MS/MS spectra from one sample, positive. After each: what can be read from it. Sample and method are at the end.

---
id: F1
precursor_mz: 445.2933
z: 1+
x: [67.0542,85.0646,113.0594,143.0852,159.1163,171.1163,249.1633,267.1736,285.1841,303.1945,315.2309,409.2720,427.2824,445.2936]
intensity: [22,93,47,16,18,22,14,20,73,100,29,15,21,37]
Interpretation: Composition C27H41O5+; not identified further. Likely class: Steroids and steroid derivatives. Observed at 293 s.
Annotated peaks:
  67.0542: C5H7+
  85.0646: C5H9O+
  113.0594: C6H9O2+
  143.0852: C11H11+
  159.1163: C12H15+
  171.1163: C13H15+
  267.1736: C19H23O+ (C8H18O4 lost)
  285.1841: C19H25O2+ (C8H16O3 lost)
  303.1945: C19H27O3+ (C8H14O2 lost)
  315.2309: C21H31O2+ (C6H10O3 lost)
  409.2720: C27H37O3+ (2 H2O lost)
  427.2824: C27H39O4+ (H2O lost)
  445.2936: precursor

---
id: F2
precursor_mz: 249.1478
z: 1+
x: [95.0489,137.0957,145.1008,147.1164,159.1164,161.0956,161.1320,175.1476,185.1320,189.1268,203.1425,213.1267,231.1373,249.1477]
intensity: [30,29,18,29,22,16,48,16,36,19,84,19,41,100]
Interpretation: Ion C15H21O3+, likely [M+H]+ of C15H20O3; structure open. Likely class: Prenol lipids. Observed at 297 s.
Annotated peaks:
  95.0489: C6H7O+ (C9H14O2 lost)
  137.0957: C9H13O+ (C6H8O2 lost)
  145.1008: C11H13+ (C4H8O3 lost)
  147.1164: C11H15+ (C4H6O3 lost)
  159.1164: C12H15+ (C3H6O3 lost)
  161.0956: C11H13O+ (C4H8O2 lost)
  161.1320: C12H17+ (C3H4O3 lost)
  175.1476: C13H19+ (C2H2O3 lost)
  185.1320: C14H17+ (CH2O2 + H2O lost)
  189.1268: C13H17O+ (C2H4O2 lost)
  203.1425: C14H19O+ (CH2O2 lost)
  213.1267: C15H17O+ (2 H2O lost)
  231.1373: C15H19O2+ (H2O lost)
  249.1477: precursor

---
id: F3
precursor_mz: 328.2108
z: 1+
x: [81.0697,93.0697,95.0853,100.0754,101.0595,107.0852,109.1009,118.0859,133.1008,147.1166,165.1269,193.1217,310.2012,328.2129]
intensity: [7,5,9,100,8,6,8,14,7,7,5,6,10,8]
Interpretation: Composition C17H30NO5+; not identified further. Observed at 294 s.
Annotated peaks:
  81.0697: C6H9+
  93.0697: C7H9+
  95.0853: C7H11+
  100.0754: C5H10NO+
  101.0595: C5H9O2+
  107.0852: C8H11+
  109.1009: C8H13+
  118.0859: C5H12NO2+
  133.1008: C10H13+ (C7H17NO5 lost)
  147.1166: C11H15+ (C6H15NO5 lost)
  165.1269: C11H17O+ (C6H13NO4 lost)
  193.1217: C12H17O2+ (C5H13NO3 lost)
  310.2012: C17H28NO4+ (H2O lost)
  328.2129: precursor

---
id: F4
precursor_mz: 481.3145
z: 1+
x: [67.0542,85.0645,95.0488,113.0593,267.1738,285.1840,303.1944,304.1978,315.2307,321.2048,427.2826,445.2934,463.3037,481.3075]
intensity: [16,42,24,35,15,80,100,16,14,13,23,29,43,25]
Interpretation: Ion C27H45O7+, likely [M+H]+ of C27H44O7; structure open. Likely class: Steroids and steroid derivatives. Observed at 297 s.
Annotated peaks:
  67.0542: C5H7+
  85.0645: C5H9O+
  95.0488: C6H7O+
  113.0593: C6H9O2+
  303.1944: C19H27O3+ (C8H18O4 lost)
  315.2307: C21H31O2+ (C6H14O5 lost)
  321.2048: C19H29O4+ (C8H16O3 lost)
  427.2826: C27H39O4+ (3 H2O lost)
  445.2934: C27H41O5+ (2 H2O lost)
  463.3037: C27H43O6+ (H2O lost)

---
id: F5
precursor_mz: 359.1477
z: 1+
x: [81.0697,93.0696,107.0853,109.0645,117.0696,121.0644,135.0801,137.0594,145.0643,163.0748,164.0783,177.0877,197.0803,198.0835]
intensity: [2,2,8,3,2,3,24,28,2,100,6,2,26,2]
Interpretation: Composition C20H23O6+; not identified further. Observed at 295 s.
Annotated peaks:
  107.0853: C8H11+
  135.0801: C9H11O+
  137.0594: C8H9O2+
  163.0748: C10H11O2+ (C10H12O4 lost)
  197.0803: C10H13O4+ (C10H10O2 lost)

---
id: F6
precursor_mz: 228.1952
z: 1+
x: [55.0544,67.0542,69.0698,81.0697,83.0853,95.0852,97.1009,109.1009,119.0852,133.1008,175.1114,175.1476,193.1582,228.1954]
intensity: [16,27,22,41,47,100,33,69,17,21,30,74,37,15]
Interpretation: Composition C13H26NO2+; not identified further. Likely class: Fatty Acyls. Observed at 296 s.
Annotated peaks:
  55.0544: C4H7+ (C9H19NO2 lost)
  67.0542: C5H7+ (C8H19NO2 lost)
  69.0698: C5H9+ (C8H17NO2 lost)
  81.0697: C6H9+ (C7H17NO2 lost)
  83.0853: C6H11+ (C7H15NO2 lost)
  95.0852: C7H11+ (C6H15NO2 lost)
  97.1009: C7H13+ (C6H13NO2 lost)
  109.1009: C8H13+ (C5H13NO2 lost)
  119.0852: C9H11+ (C4H15NO2 lost)
  133.1008: C10H13+ (C3H13NO2 lost)
  175.1476: C13H19+ (2 H2O + NH3 lost)
  193.1582: C13H21O+ (H2O + NH3 lost)
  228.1954: precursor

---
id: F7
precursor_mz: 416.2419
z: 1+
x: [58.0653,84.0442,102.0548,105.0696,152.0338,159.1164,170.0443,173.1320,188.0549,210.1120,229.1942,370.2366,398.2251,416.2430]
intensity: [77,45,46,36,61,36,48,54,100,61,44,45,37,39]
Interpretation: Composition C24H34NO5+; not identified further. Observed at 296 s.
Annotated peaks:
  58.0653: C3H8N+
  84.0442: C4H6NO+
  102.0548: C4H8NO2+
  105.0696: C8H9+
  152.0338: C7H6NO3+
  159.1164: C12H15+
  170.0443: C7H8NO4+
  173.1320: C13H17+
  188.0549: C7H10NO5+
  210.1120: C11H16NO3+
  229.1942: C17H25+ (C7H9NO5 lost)
  370.2366: C23H32NO3+ (CH2O2 lost)
  416.2430: precursor

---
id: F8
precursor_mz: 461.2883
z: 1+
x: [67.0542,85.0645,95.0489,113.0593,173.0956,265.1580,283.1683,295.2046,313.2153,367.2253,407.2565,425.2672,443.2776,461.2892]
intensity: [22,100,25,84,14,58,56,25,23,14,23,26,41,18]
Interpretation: Composition C27H41O6+; not identified further. Observed at 296 s.
Annotated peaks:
  67.0542: C5H7+
  85.0645: C5H9O+
  95.0489: C6H7O+
  113.0593: C6H9O2+
  173.0956: C12H13O+
  283.1683: C19H23O2+ (C8H18O4 lost)
  295.2046: C21H27O+ (C6H14O5 lost)
  313.2153: C21H29O2+ (C6H12O4 lost)
  367.2253: C24H31O3+ (C3H10O3 lost)
  407.2565: C27H35O3+ (3 H2O lost)
  425.2672: C27H37O4+ (2 H2O lost)
  443.2776: C27H39O5+ (H2O lost)
  461.2892: precursor

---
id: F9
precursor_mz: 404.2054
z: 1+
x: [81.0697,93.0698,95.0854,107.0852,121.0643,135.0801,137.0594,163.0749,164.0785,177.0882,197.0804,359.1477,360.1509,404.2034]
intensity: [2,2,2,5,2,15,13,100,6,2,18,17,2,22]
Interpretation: Composition C22H30NO6+; not identified further. Observed at 295 s.
Annotated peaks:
  107.0852: C8H11+
  135.0801: C9H11O+
  137.0594: C8H9O2+
  163.0749: C10H11O2+
  197.0804: C10H13O4+
  359.1477: C20H23O6+ (C2H7N lost)
  404.2034: precursor

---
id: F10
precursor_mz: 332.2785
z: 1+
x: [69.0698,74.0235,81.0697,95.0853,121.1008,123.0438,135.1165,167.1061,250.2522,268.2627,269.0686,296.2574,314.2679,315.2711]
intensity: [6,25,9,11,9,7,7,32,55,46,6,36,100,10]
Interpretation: Ion C18H38NO4+, likely [M+H]+ of C18H37NO4; structure open. Likely class: Fatty Acyls. Observed at 295 s.
Annotated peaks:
  69.0698: C5H9+
  74.0235: C2H4NO2+
  81.0697: C6H9+
  95.0853: C7H11+
  121.1008: C9H13+
  123.0438: C7H7O2+
  135.1165: C10H15+ (C8H23NO4 lost)
  167.1061: C10H15O2+ (C8H23NO2 lost)
  250.2522: C17H32N+ (CH6O4 lost)
  268.2627: C17H34NO+ (CH2O2 + H2O lost)
  296.2574: C18H34NO2+ (2 H2O lost)
  314.2679: C18H36NO3+ (H2O lost)
Chance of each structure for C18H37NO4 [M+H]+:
  Simplifungin, CCCCCCC(O)CCCCCCCCC(O)C(N)C(=O)O, p=0.10
  CCCCCCCCCCCCCC(O)CC(O)C(N)C(=O)O (in silico), p=0.03
  not listed, p=0.87

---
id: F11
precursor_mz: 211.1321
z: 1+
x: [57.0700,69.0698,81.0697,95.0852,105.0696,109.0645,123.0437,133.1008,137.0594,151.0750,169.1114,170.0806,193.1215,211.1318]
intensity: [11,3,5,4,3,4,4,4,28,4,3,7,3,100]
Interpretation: Composition C12H19O3+; not identified further. Observed at 293 s.
Annotated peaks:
  57.0700: C4H9+ (C8H10O3 lost)
  69.0698: C5H9+ (C7H10O3 lost)
  81.0697: C6H9+ (C6H10O3 lost)
  95.0852: C7H11+ (C5H8O3 lost)
  105.0696: C8H9+ (C4H10O3 lost)
  109.0645: C7H9O+ (C5H10O2 lost)
  123.0437: C7H7O2+ (C5H12O lost)
  133.1008: C10H13+ (C2H6O3 lost)
  137.0594: C8H9O2+ (C4H10O lost)
  151.0750: C9H11O2+ (C3H8O lost)
  193.1215: C12H17O2+ (H2O lost)
  211.1318: precursor

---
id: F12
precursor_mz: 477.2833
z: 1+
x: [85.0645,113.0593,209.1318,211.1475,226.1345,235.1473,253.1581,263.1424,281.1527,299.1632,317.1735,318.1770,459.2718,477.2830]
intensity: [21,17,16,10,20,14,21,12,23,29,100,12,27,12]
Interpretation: Composition C27H41O7+; not identified further. Observed at 296 s.
Annotated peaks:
  85.0645: C5H9O+
  113.0593: C6H9O2+
  209.1318: C16H17+
  211.1475: C16H19+
  226.1345: C16H18O+•
  235.1473: C18H19+
  253.1581: C18H21O+
  299.1632: C19H23O3+ (C8H18O4 lost)
  317.1735: C19H25O4+ (C8H16O3 lost)
  459.2718: C27H39O6+ (H2O lost)
  477.2830: precursor

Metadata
Species: Alternaria
MS platform: Q Exactive
Method: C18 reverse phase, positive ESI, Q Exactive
Time: 3 weeks
Material: fungal culture extract
Extract: ethyl acetate
Dataset: Chemical and Genetic Fungal Diversity
